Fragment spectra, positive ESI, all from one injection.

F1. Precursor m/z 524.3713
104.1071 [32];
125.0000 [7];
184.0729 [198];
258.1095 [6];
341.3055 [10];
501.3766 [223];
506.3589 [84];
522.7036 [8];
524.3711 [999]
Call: Assigned ions: 506.3589 C26H53NO6P+, 341.3055 C21H41O3+, 184.0729 C5H15NO4P+, 104.1071 C5H14NO+. Fragments are those of a lysophosphatidylcholine. Mass fits LPC 18:0, C26H54NO7P, as [M+H]+. The spectrum gives chain length, not branching or attachment site. Eluted at 2.4 min.

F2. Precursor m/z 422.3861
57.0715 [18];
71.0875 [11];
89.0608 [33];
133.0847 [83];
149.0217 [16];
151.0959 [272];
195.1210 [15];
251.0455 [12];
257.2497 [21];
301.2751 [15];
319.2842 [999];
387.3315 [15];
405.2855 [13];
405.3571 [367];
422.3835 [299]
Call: C23H52NO5+; most likely C23H48O5 as [M+NH4]+. No structure assigned. Class: Organooxygen compounds. Eluted at 2.8 min.

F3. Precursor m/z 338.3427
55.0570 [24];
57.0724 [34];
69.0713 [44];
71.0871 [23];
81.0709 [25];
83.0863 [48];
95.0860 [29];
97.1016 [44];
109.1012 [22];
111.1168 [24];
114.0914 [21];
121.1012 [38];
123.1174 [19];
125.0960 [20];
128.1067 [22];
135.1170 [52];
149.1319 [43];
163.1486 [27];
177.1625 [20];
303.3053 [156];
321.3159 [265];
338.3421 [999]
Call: Main product ions: 321.3159 C22H41O+, 303.3053 C22H39+. Ion formula C22H44NO+; adduct and structure open. Class: Fatty Acyls. Eluted at 4.5 min.

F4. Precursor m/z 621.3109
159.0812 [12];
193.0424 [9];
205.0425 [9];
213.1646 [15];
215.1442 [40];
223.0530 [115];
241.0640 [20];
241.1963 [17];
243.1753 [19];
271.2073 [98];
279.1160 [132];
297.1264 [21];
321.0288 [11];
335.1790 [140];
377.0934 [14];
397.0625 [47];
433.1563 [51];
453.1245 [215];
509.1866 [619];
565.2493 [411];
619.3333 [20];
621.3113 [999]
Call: Fragments: 565.2493 C29H43O7P2+, 509.1866 C25H35O7P2+, 453.1245 C21H27O7P2+. C33H51O7P2+; most likely C33H50O7P2 as [M+H]+. No structure assigned. Class: Benzene and substituted derivatives. Eluted at 4.8 min.
Chance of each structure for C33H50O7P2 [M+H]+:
- CC(C)(C)c1ccc(OP2OCC3(CO2)COP(=O)(Oc2ccc(C(C)(C)C)cc2C(C)(C)C)OC3)c(C(C)(C)C)c1, p=30%
- CC(C)(C)c1ccc(OP2(=O)OCC3(CO2)COP(=O)(c2ccc(C(C)(C)C)cc2C(C)(C)C)OC3)c(C(C)(C)C)c1 (in silico), p=4%
- none of these, p=66%

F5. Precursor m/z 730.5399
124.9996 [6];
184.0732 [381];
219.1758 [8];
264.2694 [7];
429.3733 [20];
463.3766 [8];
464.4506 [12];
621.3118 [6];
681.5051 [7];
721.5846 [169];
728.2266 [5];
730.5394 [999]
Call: Level 3: PC 32:2 | C40H76NO8P | [M+H]+. Sum composition; the individual chains are not resolved. Eluted at 5.5 min.

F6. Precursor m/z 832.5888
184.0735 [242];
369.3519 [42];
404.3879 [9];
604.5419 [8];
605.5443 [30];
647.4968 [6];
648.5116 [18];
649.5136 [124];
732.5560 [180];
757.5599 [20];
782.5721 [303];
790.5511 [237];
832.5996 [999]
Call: Peaks explained: 782.5721 C44H81NO8P+, 369.3519 C27H45+, 184.0735 C5H15NO4P+. Lipid: PC 40:7 (C48H82NO8P, [M+H]+). Eluted at 5.9 min.

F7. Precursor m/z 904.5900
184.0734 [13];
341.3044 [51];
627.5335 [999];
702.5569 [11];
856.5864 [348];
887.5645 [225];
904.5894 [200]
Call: Peaks explained: 887.5645 C47H84O13P+, 627.5335 C41H71O4+. Ion formula C47H87NO13P+; adduct and structure open. Class: Glycerophospholipids. Eluted at 5.9 min.

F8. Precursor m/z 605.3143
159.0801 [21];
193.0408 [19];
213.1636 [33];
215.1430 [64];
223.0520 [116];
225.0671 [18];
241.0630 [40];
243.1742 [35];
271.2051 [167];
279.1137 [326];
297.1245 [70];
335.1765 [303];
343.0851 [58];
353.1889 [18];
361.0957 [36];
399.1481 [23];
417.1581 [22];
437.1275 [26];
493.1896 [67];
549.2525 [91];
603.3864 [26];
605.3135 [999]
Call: Fragments: 279.1137 C15H20O3P+, 271.2051 C19H27O+, 223.0520 C11H12O3P+, 215.1430 C15H19O+. Level 3: C33H50O6P2 | [M+H]+ | Bis (2,4-di-tert-butylphenyl) pentaerythritol diphosphite or isomer | CC(C)(C)c1ccc(OP2OCC3(CO2)COP(Oc2ccc(C(C)(C)C)cc2C(C)(C)C)OC3)c(C(C)(C)C)c1. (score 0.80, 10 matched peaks). Eluted at 7.2 min.

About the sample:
Sample metadata: run type: pooled QC; method: QTOF positive mode
Data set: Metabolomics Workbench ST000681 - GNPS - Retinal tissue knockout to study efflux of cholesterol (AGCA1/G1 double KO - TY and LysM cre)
